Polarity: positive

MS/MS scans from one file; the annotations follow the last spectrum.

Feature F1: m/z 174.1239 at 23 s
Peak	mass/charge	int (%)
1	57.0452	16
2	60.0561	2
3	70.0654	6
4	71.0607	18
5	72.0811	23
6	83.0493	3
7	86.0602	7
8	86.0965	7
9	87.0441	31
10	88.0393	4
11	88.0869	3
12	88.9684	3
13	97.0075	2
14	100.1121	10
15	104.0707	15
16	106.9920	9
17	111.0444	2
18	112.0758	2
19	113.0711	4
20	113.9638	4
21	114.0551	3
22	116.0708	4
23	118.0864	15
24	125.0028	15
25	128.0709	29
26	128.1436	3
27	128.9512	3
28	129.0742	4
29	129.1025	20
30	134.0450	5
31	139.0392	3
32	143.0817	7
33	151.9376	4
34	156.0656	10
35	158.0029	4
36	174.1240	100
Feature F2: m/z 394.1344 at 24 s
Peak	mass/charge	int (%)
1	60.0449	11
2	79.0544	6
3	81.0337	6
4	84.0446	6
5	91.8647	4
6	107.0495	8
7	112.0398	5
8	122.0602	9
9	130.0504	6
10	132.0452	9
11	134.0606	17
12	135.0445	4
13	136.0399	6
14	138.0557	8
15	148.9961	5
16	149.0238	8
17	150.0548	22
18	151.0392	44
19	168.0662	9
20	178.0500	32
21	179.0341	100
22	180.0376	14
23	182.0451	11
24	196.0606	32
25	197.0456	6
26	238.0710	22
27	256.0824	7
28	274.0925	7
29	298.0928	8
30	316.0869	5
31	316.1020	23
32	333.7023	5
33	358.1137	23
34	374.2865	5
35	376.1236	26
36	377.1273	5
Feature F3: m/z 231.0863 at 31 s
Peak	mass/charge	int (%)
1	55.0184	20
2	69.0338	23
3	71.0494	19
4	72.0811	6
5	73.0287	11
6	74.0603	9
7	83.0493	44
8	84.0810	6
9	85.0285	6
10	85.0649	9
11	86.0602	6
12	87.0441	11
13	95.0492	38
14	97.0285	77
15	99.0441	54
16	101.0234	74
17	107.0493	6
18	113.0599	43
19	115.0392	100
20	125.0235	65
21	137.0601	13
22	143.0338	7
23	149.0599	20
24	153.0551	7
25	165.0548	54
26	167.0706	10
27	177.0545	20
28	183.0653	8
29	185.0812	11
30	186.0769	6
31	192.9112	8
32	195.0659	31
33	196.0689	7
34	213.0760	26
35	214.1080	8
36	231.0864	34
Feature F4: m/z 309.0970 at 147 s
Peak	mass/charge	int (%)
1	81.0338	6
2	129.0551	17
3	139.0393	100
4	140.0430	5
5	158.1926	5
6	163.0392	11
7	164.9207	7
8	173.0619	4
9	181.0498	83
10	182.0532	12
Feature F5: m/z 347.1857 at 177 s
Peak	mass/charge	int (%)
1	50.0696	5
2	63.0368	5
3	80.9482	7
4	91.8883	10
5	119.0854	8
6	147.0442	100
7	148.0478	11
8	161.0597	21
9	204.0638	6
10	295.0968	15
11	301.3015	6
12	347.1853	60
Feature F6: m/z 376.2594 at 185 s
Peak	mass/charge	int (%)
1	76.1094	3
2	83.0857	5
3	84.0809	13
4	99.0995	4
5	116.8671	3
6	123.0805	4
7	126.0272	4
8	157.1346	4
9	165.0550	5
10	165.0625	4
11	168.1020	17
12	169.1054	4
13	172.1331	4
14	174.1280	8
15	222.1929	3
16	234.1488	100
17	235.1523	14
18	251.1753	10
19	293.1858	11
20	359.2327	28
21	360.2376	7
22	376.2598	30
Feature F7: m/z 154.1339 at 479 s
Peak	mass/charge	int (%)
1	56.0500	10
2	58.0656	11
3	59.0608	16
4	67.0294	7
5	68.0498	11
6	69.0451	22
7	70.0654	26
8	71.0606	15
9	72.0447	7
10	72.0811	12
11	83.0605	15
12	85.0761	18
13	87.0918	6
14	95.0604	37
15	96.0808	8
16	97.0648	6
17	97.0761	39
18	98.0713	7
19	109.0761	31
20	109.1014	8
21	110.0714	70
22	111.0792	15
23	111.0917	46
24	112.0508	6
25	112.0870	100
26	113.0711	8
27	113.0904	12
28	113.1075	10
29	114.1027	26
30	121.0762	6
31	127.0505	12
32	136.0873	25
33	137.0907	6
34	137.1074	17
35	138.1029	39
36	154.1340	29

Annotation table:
F1 (174.1239): Likely formula C7H15N3O2 ([M+H]+, ion C7H16N3O2+).
Peak formulas, by exact mass: 57.0452 C2H5N2+ | 70.0654 C4H8N+ | 71.0607 C3H7N2+ | 72.0811 C4H10N+ | 83.0493 C5H7O+ (C2H9N3O lost) | 86.0602 C4H8NO+ (C3H8N2O lost) | 86.0965 C5H12N+ (C2H4N2O2 lost) | 87.0441 C4H7O2+ (C3H9N3 lost) | 88.0393 C3H6NO2+ (C4H10N2 lost) | 88.0869 C3H10N3+ (C4H6O2 lost) | 100.1121 C6H14N+ (CH2N2O2 lost) | 104.0707 C4H10NO2+ (C3H6N2 lost) | 112.0758 C6H10NO+ (CH6N2O lost) | 113.0711 C5H9N2O+ (C2H7NO lost) | 114.0551 C5H8NO2+ (C2H8N2 lost) | 116.0708 C5H10NO2+ (C2H6N2 lost) | 118.0864 C5H12NO2+ (C2H4N2 lost) | 128.0709 C6H10NO2+ (CH6N2 lost) | 129.1025 C6H13N2O+ (CH3NO lost) | 143.0817 C6H11N2O2+ (CH5N lost) | 174.1240 C7H16N3O2+ (precursor)
F2 (394.1344): Composition C15H24NO11+; not identified further.
Peak formulas, by exact mass: 60.0449 C2H6NO+ | 79.0544 C6H7+ | 81.0337 C5H5O+ | 84.0446 C4H6NO+ | 107.0495 C7H7O+ | 112.0398 C5H6NO2+ | 122.0602 C7H8NO+ | 130.0504 C5H8NO3+ | 132.0452 C8H6NO+ | 134.0606 C8H8NO+ | 135.0445 C8H7O2+ | 136.0399 C7H6NO2+ | 138.0557 C7H8NO2+ | 149.0238 C8H5O3+ | 150.0548 C8H8NO2+ | 151.0392 C8H7O3+ | 168.0662 C8H10NO3+ | 178.0500 C9H8NO3+ | 179.0341 C9H7O4+ | 182.0451 C8H8NO4+ | 196.0606 C9H10NO4+ | 197.0456 C9H9O5+ | 256.0824 C11H14NO6+ | 274.0925 C11H16NO7+ | 298.0928 C13H16NO7+ (C2H8O4 lost) | 316.0869 C9H18NO11+ (C6H6 lost) | 316.1020 C13H18NO8+ (C2H6O3 lost) | 358.1137 C15H20NO9+ (2 H2O lost) | 376.1236 C15H22NO10+ (H2O lost)
F3 (231.0863): Composition C10H15O6+; not identified further.
Peak formulas, by exact mass: 55.0184 C3H3O+ | 69.0338 C4H5O+ | 71.0494 C4H7O+ | 73.0287 C3H5O2+ | 83.0493 C5H7O+ | 85.0285 C4H5O2+ | 85.0649 C5H9O+ | 87.0441 C4H7O2+ | 95.0492 C6H7O+ | 97.0285 C5H5O2+ | 99.0441 C5H7O2+ | 101.0234 C4H5O3+ | 107.0493 C7H7O+ | 113.0599 C6H9O2+ | 115.0392 C5H7O3+ | 125.0235 C6H5O3+ | 137.0601 C8H9O2+ (C2H6O4 lost) | 143.0338 C6H7O4+ (C4H8O2 lost) | 149.0599 C9H9O2+ (CH6O4 lost) | 153.0551 C8H9O3+ (C2H6O3 lost) | 165.0548 C9H9O3+ (CH6O3 lost) | 167.0706 C9H11O3+ (CH2O2 + H2O lost) | 177.0545 C10H9O3+ (3 H2O lost) | 183.0653 C9H11O4+ (CH4O2 lost) | 185.0812 C9H13O4+ (CH2O2 lost) | 195.0659 C10H11O4+ (2 H2O lost) | 213.0760 C10H13O5+ (H2O lost) | 231.0864 C10H15O6+ (precursor)
F4 (309.0970): Best ion formula, uncertain: C15H17O7+.
Peak formulas, by exact mass: 81.0338 C5H5O+ | 129.0551 C6H9O3+ | 139.0393 C7H7O3+ | 163.0392 C9H7O3+ | 181.0498 C9H9O4+
F5 (347.1857): Composition C20H27O5+; not identified further.
Peak formulas, by exact mass: 119.0854 C9H11+ | 147.0442 C9H7O2+ | 161.0597 C10H9O2+ | 347.1853 C20H27O5+ (precursor)
F6 (376.2594): Likely formula C21H33N3O3 ([M+H]+, ion C21H34N3O3+).
Peak formulas, by exact mass: 83.0857 C6H11+ | 84.0809 C5H10N+ | 165.0550 C9H9O3+ | 168.1020 C9H14NO2+ | 172.1331 C9H18NO2+ | 174.1280 C12H16N+ | 234.1488 C14H20NO2+ | 251.1753 C14H23N2O2+ | 293.1858 C16H25N2O3+ (C5H9N lost) | 359.2327 C21H31N2O3+ (NH3 lost) | 376.2598 C21H34N3O3+ (precursor)
F7 (154.1339): Likely formula C8H15N3 ([M+H]+, ion C8H16N3+).
Peak formulas, by exact mass: 56.0500 C3H6N+ (C5H10N2 lost) | 58.0656 C3H8N+ (C5H8N2 lost) | 59.0608 C2H7N2+ (C6H9N lost) | 67.0294 C3H3N2+ (C5H13N lost) | 68.0498 C4H6N+ (C4H10N2 lost) | 69.0451 C3H5N2+ (C5H11N lost) | 70.0654 C4H8N+ (C4H8N2 lost) | 71.0606 C3H7N2+ (C5H9N lost) | 72.0811 C4H10N+ (C4H6N2 lost) | 83.0605 C4H7N2+ (C4H9N lost) | 85.0761 C4H9N2+ (C4H7N lost) | 87.0918 C4H11N2+ (C4H5N lost) | 95.0604 C5H7N2+ (C3H9N lost) | 96.0808 C6H10N+ (C2H6N2 lost) | 97.0761 C5H9N2+ (C3H7N lost) | 98.0713 C4H8N3+ (C4H8 lost) | 109.0761 C6H9N2+ (C2H7N lost) | 110.0714 C5H8N3+ (C3H8 lost) | 111.0917 C6H11N2+ (C2H5N lost) | 112.0870 C5H10N3+ (C3H6 lost) | 113.1075 C6H13N2+ (C2H3N lost) | 114.1027 C5H12N3+ (C3H4 lost) | 137.1074 C8H13N2+ (NH3 lost) | 138.1029 C7H12N3+ (CH4 lost) | 154.1340 C8H16N3+ (precursor)
